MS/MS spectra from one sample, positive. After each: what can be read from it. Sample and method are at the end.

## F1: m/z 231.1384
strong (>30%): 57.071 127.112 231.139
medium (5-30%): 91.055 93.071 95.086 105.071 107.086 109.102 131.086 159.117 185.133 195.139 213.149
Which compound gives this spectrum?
Ion formula C15H19O2+; adduct and structure open. Retention time: 15.2 min.
Peaks: 57.071 C4H9+ (C11H10O2 lost); 91.055 C7H7+ (C8H12O2 lost); 93.071 C7H9+ (C8H10O2 lost); 95.086 C7H11+ (C8H8O2 lost); 105.071 C8H9+ (C7H10O2 lost); 107.086 C8H11+ (C7H8O2 lost); 109.102 C8H13+ (C7H6O2 lost); 127.112 C8H15O+ (C7H4O lost); 131.086 C10H11+ (C5H8O2 lost); 159.117 C12H15+ (C3H4O2 lost); 185.133 C14H17+ (CH2O2 lost); 231.139 precursor

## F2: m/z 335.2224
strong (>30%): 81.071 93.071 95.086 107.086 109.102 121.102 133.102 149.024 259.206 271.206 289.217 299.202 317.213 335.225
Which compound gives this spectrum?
Ion formula C20H31O4+; adduct and structure open. Retention time: 15.0 min.
Peaks: 81.071 C6H9+; 93.071 C7H9+; 95.086 C7H11+; 107.086 C8H11+; 109.102 C8H13+; 121.102 C9H13+; 133.102 C10H13+; 149.024 C8H5O3+ (C12H26O lost); 259.206 C18H27O+ (C2H4O3 lost); 271.206 C19H27O+ (CH2O2 + H2O lost); 289.217 C19H29O2+ (CH2O2 lost); 299.202 C20H27O2+ (2 H2O lost); 317.213 C20H29O3+ (H2O lost); 335.225 precursor

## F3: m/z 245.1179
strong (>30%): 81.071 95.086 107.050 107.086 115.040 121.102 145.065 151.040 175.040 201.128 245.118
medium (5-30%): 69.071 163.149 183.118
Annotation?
Ion formula C15H17O3+; adduct and structure open. Retention time: 15.2 min.
Peaks: 69.071 C5H9+ (C10H8O3 lost); 81.071 C6H9+ (C9H8O3 lost); 95.086 C7H11+ (C8H6O3 lost); 107.050 C7H7O+ (C8H10O2 lost); 107.086 C8H11+ (C7H6O3 lost); 115.040 C5H7O3+ (C10H10 lost); 121.102 C9H13+ (C6H4O3 lost); 145.065 C10H9O+ (C5H8O2 lost); 151.040 C8H7O3+ (C7H10 lost); 175.040 C10H7O3+ (C5H10 lost); 183.118 C14H15+ (CH2O3 lost); 201.128 C14H17O+ (CO2 lost); 245.118 precursor

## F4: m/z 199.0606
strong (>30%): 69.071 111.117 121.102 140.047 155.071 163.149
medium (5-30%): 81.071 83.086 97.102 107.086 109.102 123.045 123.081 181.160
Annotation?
C9H11O5+; most likely C9H10O5 as [M+H]+. No structure assigned. Retention time: 15.2 min.
Peaks: 69.071 C5H9+ (C4H2O5 lost); 81.071 C6H9+ (C3H2O5 lost); 83.086 C6H11+ (C3O5 lost); 123.045 C7H7O2+ (C2H4O3 lost); 140.047 C7H8O3+•; 155.071 C8H11O3+ (CO2 lost)
Candidates for C9H10O5 [M+H]+, with the chance of each: 0.28 Syringic acid, COc1cc(C(=O)O)cc(OC)c1O; 0.13 3-Hydroxy-4,5-dimethoxybenzoic acid, COc1cc(C(=O)O)cc(O)c1OC; 0.59 other

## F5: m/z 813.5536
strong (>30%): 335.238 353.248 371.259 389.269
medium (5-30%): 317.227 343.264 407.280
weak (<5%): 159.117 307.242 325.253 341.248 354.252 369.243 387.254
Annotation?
Ion formula C48H77O10+; adduct and structure open. Class: Steroids and steroid derivatives. Retention time: 15.2 min.
Peaks: 317.227 C24H29+; 335.238 C24H31O+; 341.248 C23H33O2+; 343.264 C23H35O2+; 353.248 C24H33O2+; 369.243 C24H33O3+; 371.259 C24H35O3+; 387.254 C24H35O4+; 389.269 C24H37O4+; 407.280 C24H39O5+

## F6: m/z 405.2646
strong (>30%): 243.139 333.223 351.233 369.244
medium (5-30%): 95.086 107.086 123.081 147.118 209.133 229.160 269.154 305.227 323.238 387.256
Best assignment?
C24H37O5+; most likely C24H36O5 as [M+H]+. No structure assigned. Class: Steroids and steroid derivatives. Retention time: 15.1 min.
Peaks: 95.086 C7H11+; 107.086 C8H11+; 123.081 C8H11O+; 147.118 C11H15+; 209.133 C16H17+ (C8H20O5 lost); 229.160 C16H21O+ (C8H16O4 lost); 243.139 C16H19O2+ (C8H18O3 lost); 305.227 C23H29+ (CH8O5 lost); 323.238 C23H31O+ (CH6O4 lost); 333.223 C24H29O+ (H8O4 lost); 351.233 C24H31O2+ (3 H2O lost); 369.244 C24H33O3+ (2 H2O lost); 387.256 C24H35O4+ (H2O lost)
Candidates for C24H36O5 [M+H]+, with the chance of each: 0.15 12alpha-hydroxy-3,7-diketocholanic acid, CC(CCC(=O)O)C1CCC2C3C(=O)CC4CC(=O)CCC4(C)C3CC(O)C12C; 0.09 3alpha,12alpha-Dihydroxy-6-oxo-5beta-chol-7-en-24-oic Acid, CC(CCC(=O)O)C1CCC2C3=CC(=O)C4CC(O)CCC4(C)C3CC(O)C21C; 0.04 6,7-diketolithocholic acid, CC(CCC(=O)O)C1CCC2C3C(=O)C(=O)C4CC(O)CCC4(C)C3CCC12C; 0.04 3alpha-Hydroxy-1,7-dioxo-5beta-cholan-24-oic Acid, CC(CCC(=O)O)C1CCC2C3C(=O)CC4CC(O)CC(=O)C4(C)C3CCC12C; 0.03 2beta,3beta-Dihydroxy-6-oxo-5alpha-chol-7-en-24-oic acid, CC(CCC(=O)O)C1CCC2C3=CC(=O)C4CC(O)C(O)CC4(C)C3CCC21C; 0.65 other

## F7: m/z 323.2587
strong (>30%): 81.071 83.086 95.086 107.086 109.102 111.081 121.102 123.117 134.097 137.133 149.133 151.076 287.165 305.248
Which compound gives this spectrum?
Ion formula C20H35O3+; adduct and structure open. Retention time: 15.0 min.
Peaks: 81.071 C6H9+; 83.086 C6H11+; 95.086 C7H11+; 107.086 C8H11+; 109.102 C8H13+; 111.081 C7H11O+; 121.102 C9H13+; 123.117 C9H15+; 137.133 C10H17+ (C10H18O3 lost); 149.133 C11H17+ (C9H18O3 lost); 151.076 C9H11O2+ (C11H24O lost)

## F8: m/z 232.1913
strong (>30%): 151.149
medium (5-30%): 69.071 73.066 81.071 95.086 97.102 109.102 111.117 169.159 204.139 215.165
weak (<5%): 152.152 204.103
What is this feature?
Ion formula C12H26NO3+; adduct and structure open. Retention time: 15.1 min.
Peaks: 69.071 C5H9+ (C7H17NO3 lost); 73.066 C4H9O+ (C8H17NO2 lost); 81.071 C6H9+ (C6H17NO3 lost); 95.086 C7H11+ (C5H15NO3 lost); 97.102 C7H13+ (C5H13NO3 lost); 109.102 C8H13+ (C4H13NO3 lost); 111.117 C8H15+ (C4H11NO3 lost); 151.149 C11H19+ (CH7NO3 lost); 169.159 C11H21O+ (CH5NO2 lost); 215.165 C12H23O3+ (NH3 lost)

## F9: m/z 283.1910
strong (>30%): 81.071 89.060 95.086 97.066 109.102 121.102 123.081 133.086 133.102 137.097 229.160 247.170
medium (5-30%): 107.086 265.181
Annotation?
C16H27O4+; most likely C16H26O4 as [M+H]+. No structure assigned. Retention time: 15.2 min.
Peaks: 81.071 C6H9+; 95.086 C7H11+ (C9H16O4 lost); 97.066 C6H9O+ (C10H18O3 lost); 107.086 C8H11+ (C8H16O4 lost); 109.102 C8H13+ (C8H14O4 lost); 121.102 C9H13+ (C7H14O4 lost); 123.081 C8H11O+ (C8H16O3 lost); 133.102 C10H13+ (C6H14O4 lost); 137.097 C9H13O+ (C7H14O3 lost); 229.160 C16H21O+ (3 H2O lost); 247.170 C16H23O2+ (2 H2O lost); 265.181 C16H25O3+ (H2O lost)

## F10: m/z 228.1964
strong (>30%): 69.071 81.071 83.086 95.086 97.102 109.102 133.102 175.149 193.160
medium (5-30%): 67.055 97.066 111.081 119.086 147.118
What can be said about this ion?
Ion formula C13H26NO2+; adduct and structure open. Class: Fatty Acyls. Retention time: 15.2 min.
Peaks: 67.055 C5H7+ (C8H19NO2 lost); 69.071 C5H9+ (C8H17NO2 lost); 81.071 C6H9+ (C7H17NO2 lost); 83.086 C6H11+ (C7H15NO2 lost); 95.086 C7H11+ (C6H15NO2 lost); 97.066 C6H9O+ (C7H17NO lost); 97.102 C7H13+ (C6H13NO2 lost); 109.102 C8H13+ (C5H13NO2 lost); 111.081 C7H11O+ (C6H15NO lost); 119.086 C9H11+ (C4H15NO2 lost); 133.102 C10H13+ (C3H13NO2 lost); 147.118 C11H15+ (C2H11NO2 lost); 175.149 C13H19+ (2 H2O + NH3 lost); 193.160 C13H21O+ (H2O + NH3 lost)

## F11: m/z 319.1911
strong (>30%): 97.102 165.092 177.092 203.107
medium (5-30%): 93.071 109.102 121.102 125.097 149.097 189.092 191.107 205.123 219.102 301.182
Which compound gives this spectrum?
Ion formula C19H27O4+; adduct and structure open. Retention time: 15.1 min.
Peaks: 93.071 C7H9+; 97.102 C7H13+; 109.102 C8H13+; 121.102 C9H13+ (C10H14O4 lost); 125.097 C8H13O+ (C11H14O3 lost); 149.097 C10H13O+ (C9H14O3 lost); 165.092 C10H13O2+ (C9H14O2 lost); 177.092 C11H13O2+ (C8H14O2 lost); 189.092 C12H13O2+ (C7H14O2 lost); 191.107 C12H15O2+ (C7H12O2 lost); 203.107 C13H15O2+ (C6H12O2 lost); 205.123 C13H17O2+ (C6H10O2 lost); 219.102 C13H15O3+ (C6H12O lost); 301.182 C19H25O3+ (H2O lost)

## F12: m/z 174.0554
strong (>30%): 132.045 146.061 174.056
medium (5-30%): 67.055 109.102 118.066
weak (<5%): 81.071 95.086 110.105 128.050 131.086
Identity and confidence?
Ion formula C10H8NO2+; adduct and structure open. Class: Indoles and derivatives. Retention time: 15.1 min.
Peaks: 118.066 C8H8N+ (C2O2 lost); 132.045 C8H6NO+ (C2H2O lost); 146.061 C9H8NO+ (CO lost); 174.056 precursor
Candidates, with the chance of each: 0.25 (2-oxo-2,3-dihydro-1H-indol-3-yl)acetic acid, O=C(O)CC1C(O)=Nc2ccccc21 as [M+H-H2O]+; 0.04 1,8b-dihydrofuro[2,3-b]indol-2-one, O=C1CC2C(=Nc3ccccc32)O1 as [M+H]+; 0.71 other

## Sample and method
Organism or sample type: Mus musculus
MS platform: Q-Exactive
Study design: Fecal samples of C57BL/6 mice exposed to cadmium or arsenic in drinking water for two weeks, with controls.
Run details: medium: drinking water; method: nanoLC Q-Exactive positive DDA; strain: C57BL/6; time: 2 weeks exposure; material: feces
Project: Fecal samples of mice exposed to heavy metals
